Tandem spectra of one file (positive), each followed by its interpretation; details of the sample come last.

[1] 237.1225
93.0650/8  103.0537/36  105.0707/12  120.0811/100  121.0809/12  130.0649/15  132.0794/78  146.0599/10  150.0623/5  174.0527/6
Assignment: Ion C12H17N2O3+, likely [M+H]+ of C12H16N2O3; structure open. Class: Carboxylic acids and derivatives. Retention 0.6 min.
Peak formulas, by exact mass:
- 93.0650: C2H9N2O2+ (loss of C10H8O)
- 103.0537: C8H7+ (loss of C4H10N2O3)
- 120.0811: C8H10N+ (loss of C4H7NO3)
- 130.0649: C9H8N+ (loss of C3H9NO3)
- 132.0794: C9H10N+ (loss of C3H7NO3)
- 146.0599: C9H8NO+ (loss of C3H9NO2)

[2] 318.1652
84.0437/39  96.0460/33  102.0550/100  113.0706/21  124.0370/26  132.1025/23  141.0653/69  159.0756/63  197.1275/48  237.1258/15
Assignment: Ion C13H24N3O6+, likely [M+H]+ of C13H23N3O6; structure open. Retention 0.7 min.
Chance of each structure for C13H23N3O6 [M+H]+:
- Gly-Glu-Leu, CC(C)CC(NC(=O)C(CCC(=O)O)NC(=O)CN)C(=O)O (0.11)
- Gly-Glu-Ile, CCC(C)C(NC(=O)C(CCC(=O)O)NC(=O)CN)C(=O)O (0.08)
- none of these (0.81)
Peak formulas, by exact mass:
- 84.0437: C4H6NO+
- 102.0550: C4H8NO2+
- 113.0706: C5H9N2O+
- 132.1025: C6H14NO2+ (loss of C7H10N2O4)
- 141.0653: C6H9N2O2+ (loss of C7H15NO4)
- 159.0756: C6H11N2O3+ (loss of C7H13NO3)
- 197.1275: C10H17N2O2+ (loss of C3H7NO4)

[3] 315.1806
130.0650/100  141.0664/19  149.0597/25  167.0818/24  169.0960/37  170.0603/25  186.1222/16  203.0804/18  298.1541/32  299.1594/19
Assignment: Tentative composition C17H23N4O2+. Retention 0.8 min.
Peak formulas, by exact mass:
- 130.0650: C9H8N+ (loss of C8H15N3O2)
- 141.0664: C6H9N2O2+ (loss of C11H14N2)
- 149.0597: C9H9O2+ (loss of C8H14N4)
- 167.0818: C8H11N2O2+ (loss of C9H12N2)
- 169.0960: C8H13N2O2+ (loss of C9H10N2)
- 170.0603: C11H8NO+ (loss of C6H15N3O)
- 186.1222: C8H16N3O2+ (loss of C9H7N)
- 203.0804: C11H11N2O2+ (loss of C6H12N2)
- 298.1541: C17H20N3O2+ (loss of NH3)

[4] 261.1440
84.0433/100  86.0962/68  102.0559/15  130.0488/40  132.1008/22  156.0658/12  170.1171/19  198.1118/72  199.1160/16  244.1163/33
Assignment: C11H20N2O5, [M+H]+: gamma-Glutamylleucine or an isomer (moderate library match). CC(C)CC(N=C(O)CCC(N)C(=O)O)C(=O)O. Class: Carboxylic acids and derivatives. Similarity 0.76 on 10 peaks. Retention 0.8 min.
Peak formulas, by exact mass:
- 84.0433: C4H6NO+ (loss of C7H15NO4)
- 86.0962: C5H12N+ (loss of C6H9NO5)
- 130.0488: C5H8NO3+ (loss of C6H13NO2)
- 132.1008: C6H14NO2+ (loss of C5H7NO3)
- 170.1171: C9H16NO2+ (loss of C2H5NO3)
- 198.1118: C10H16NO3+ (loss of CH5NO2)

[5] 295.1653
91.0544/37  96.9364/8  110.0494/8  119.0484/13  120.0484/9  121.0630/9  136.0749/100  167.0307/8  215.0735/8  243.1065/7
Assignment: Ion C15H23N2O4+, likely [M+H]+ of C15H22N2O4; structure open. Class: Carboxylic acids and derivatives. Retention 1.8 min.
Peak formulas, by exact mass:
- 91.0544: C7H7+
- 119.0484: C8H7O+ (loss of C7H16N2O3)
- 136.0749: C8H10NO+ (loss of C7H13NO3)

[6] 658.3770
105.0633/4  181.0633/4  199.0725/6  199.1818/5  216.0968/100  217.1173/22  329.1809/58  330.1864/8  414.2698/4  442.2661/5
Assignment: Ion C29H52N7O10+, likely [M+H]+ of C29H51N7O10; structure open. Class: Polypeptides. Retention 3.1 min.
Peak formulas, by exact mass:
- 181.0633: C13H9O+
- 199.0725: C9H7N6+
- 216.0968: C8H14N3O4+
- 217.1173: C9H17N2O4+

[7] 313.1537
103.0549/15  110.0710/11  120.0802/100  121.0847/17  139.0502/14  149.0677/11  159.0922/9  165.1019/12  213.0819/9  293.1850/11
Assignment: Ion C18H21N2O3+, likely [M+H]+ of C18H20N2O3; structure open. Class: Carboxylic acids and derivatives. Retention 3.2 min.
Chance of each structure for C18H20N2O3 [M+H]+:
- Phe-Phe, NC(Cc1ccccc1)C(=O)NC(Cc1ccccc1)C(=O)O (0.38)
- none of these (0.62)
Peak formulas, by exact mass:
- 103.0549: C8H7+
- 120.0802: C8H10N+ (loss of C10H11NO3)
- 139.0502: C6H7N2O2+ (loss of C12H14O)
- 159.0922: C10H11N2+ (loss of C8H10O3)
- 165.1019: C9H13N2O+ (loss of C9H8O2)

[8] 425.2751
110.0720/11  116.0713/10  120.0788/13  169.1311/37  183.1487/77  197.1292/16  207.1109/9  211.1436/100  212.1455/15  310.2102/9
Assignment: Ion C21H37N4O5+, likely [M+H]+ of C21H36N4O5; structure open. Retention 3.3 min.
Chance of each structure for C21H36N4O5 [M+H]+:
- CC(C)CC(N)C(=O)N1CCCC1C(=O)NC(C(=O)N1CCCC1C(=O)O)C(C)C (in silico) (0.14)
- CCC(C)C(N)C(=O)N1CCCC1C(=O)NC(C(=O)N1CCCC1C(=O)O)C(C)C (in silico) (0.04)
- none of these (0.82)
Peak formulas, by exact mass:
- 183.1487: C10H19N2O+
- 207.1109: C11H15N2O2+
- 211.1436: C11H19N2O2+
- 310.2102: C16H28N3O3+ (loss of C5H9NO2)

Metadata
Organism or sample type: Mus musculus
Instrument: impact
Material: caecum tissue
Health: healthy
Extract: methanol-water (1:1)
Method: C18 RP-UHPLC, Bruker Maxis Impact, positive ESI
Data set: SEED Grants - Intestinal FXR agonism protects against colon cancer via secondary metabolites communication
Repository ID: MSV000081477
